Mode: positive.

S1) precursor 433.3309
strong (>30%): 109.101 [C8H13+]
medium (5-30%): 69.070 [C5H9+] 81.070 [C6H9+] 95.085 [C7H11+] 99.080 [C6H11O+] 127.112 [C8H15O+] 145.123 [C8H17O2+] 253.195 269.190 271.204 433.332 [C27H45O4+ precursor]
weak (<5%): 67.055 [C5H7+]
Annotation: Ion formula C27H45O4+; adduct and structure open. Likely class: Steroids and steroid derivatives. (p = 0.96). RT 5.0 min.
Chance of each structure for C27H44O4 [M+H]+: C=C1CCC(O)CC1=CC=C1CCCC2(C)C1CCC2(O)C(C)(O)CCC(O)C(C)C 0.06 | C=C1CCC(O)CC1=CC=C1CCCC2(C)C1CCC2(O)C(C)(O)CC(O)CC(C)C 0.06 | C=C1C(=CC=C2CCCC3(C)C2CCC3C(C)C(O)CCC(C)(C)O)CC(O)CC1O 0.04 | C=C1CCC(O)CC1=CC=C1CCCC2(C)C1CCC2(O)C(C)(O)CCCC(C)(C)O 0.03 | not listed 0.81

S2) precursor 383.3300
strong (>30%): 97.065 [C6H9O+] 109.065 [C7H9O+] 383.331 [C27H43O+ precursor]
medium (5-30%): 69.070 [C5H9+] 81.070 [C6H9+] 83.049 [C5H7O+] 83.086 [C6H11+] 95.086 [C7H11+] 107.085 [C8H11+] 109.101 [C8H13+] 123.081 [C8H11O+] 123.117 [C9H15+] 133.101 [C10H13+] 147.117 [C11H15+] 159.118 [C12H15+] 161.133 [C12H17+] 365.320 [C27H41+ loss of H2O]
weak (<5%): 57.070 [C4H9+] 92.130 121.101 [C9H13+] 135.117 [C10H15+] 171.117 [C13H15+] 255.213
Annotation: Ion formula C27H43O+; adduct and structure open. Likely class: Steroids and steroid derivatives. (p = 1.00). RT 6.1 min.
Chance of each structure for C27H42O [M+H]+: CC(C)=CCCC(C)C1CCC2C3CC=C4CC(=O)CCC4(C)C3CCC12C 0.30 | CCC(C)C=CC(C)C1CCC2C3CCC4=CC(=O)CCC4(C)C3CCC12C 0.06 | not listed 0.64

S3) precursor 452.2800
strong (>30%): 311.258 [C19H35O3+]
medium (5-30%): 67.055 [C5H7+] 69.070 [C5H9+] 81.070 [C6H9+] 83.086 [C6H11+] 85.102 [C6H13+] 86.097 [C5H12N+] 94.119 95.086 [C7H11+] 104.107 [C5H14NO+] 121.101 [C9H13+] 135.117 [C10H15+] 146.954 164.871 381.778
weak (<5%): 62.061 [C2H8NO+] 112.902
Annotation: Lipid LPE 16:1 (C21H42NO7P, [M+H]+); chains and positions are not fixed. (p = 0.96). RT 5.7 min.

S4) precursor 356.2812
strong (>30%): 85.029 [C4H5O2+] 356.280 [C20H38NO4+ precursor]
medium (5-30%): 60.081 [C3H10N+] 297.205 [C17H29O4+ loss of C3H9N]
Annotation: CAR 13:1, C20H37NO4, [M+H]+; acylcarnitine by its class-specific fragments. RT 5.2 min.

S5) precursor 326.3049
strong (>30%): 60.045 [C2H6NO+] 308.295 [C20H38NO+ loss of H2O]
medium (5-30%): 55.055 [C4H7+] 67.055 [C5H7+] 69.070 [C5H9+] 81.070 [C6H9+] 93.070 [C7H9+] 95.086 [C7H11+] 109.101 135.117 309.298 326.304 [C20H40NO2+ precursor]
weak (<5%): 290.284
Annotation: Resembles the [M+H]+ spectrum of NAE 18:0 (CCCCCCCCCCCCCCCCCC(=O)NCCO, m/z 328.3210); the precursor differs by -H2. Likely C20H39NO2, observed as [M+H]+. Treat the relationship as a lead only. RT 5.8 min.

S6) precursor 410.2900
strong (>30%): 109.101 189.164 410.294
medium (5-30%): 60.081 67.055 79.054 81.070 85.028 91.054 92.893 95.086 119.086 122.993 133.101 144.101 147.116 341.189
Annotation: Not annotated. RT 5.1 min.

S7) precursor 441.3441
strong (>30%): 441.345 [C26H46N2NaO2+ precursor]
medium (5-30%): 85.029 [C4H5O2+]
weak (<5%): 95.086 [C7H11+] 151.076 [C9H11O2+] 200.161 306.320 308.094
Annotation: Ion formula C26H46N2NaO2+; adduct and structure open. Another ion of the same compound would help confirm this. (p = 0.93). RT 5.4 min.

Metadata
Organism: Mus musculus
MS platform: Q Exactive
Preparation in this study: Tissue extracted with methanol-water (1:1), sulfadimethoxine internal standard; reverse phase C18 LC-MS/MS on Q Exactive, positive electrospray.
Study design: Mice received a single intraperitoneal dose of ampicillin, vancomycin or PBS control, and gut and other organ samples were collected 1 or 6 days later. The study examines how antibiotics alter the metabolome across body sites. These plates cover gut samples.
Material: colon
Extract: methanol-water (1:1)
Method: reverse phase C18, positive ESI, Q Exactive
Data set: ABX 3D Mouse Plates 1-16
